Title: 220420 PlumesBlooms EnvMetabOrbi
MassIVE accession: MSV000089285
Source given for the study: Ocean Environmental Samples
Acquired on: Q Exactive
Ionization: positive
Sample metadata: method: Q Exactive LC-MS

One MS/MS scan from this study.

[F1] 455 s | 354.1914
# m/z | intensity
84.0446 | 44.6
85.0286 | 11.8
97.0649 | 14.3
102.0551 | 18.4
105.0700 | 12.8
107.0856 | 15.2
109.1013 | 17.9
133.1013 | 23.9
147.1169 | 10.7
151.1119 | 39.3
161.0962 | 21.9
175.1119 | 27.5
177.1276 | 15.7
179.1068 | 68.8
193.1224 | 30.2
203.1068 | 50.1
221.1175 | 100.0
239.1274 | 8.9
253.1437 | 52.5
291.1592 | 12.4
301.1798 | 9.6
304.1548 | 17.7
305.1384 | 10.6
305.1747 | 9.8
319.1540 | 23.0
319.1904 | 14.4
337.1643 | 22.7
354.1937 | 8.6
Composition C18H28NO6+; not identified further. (p = 0.99)
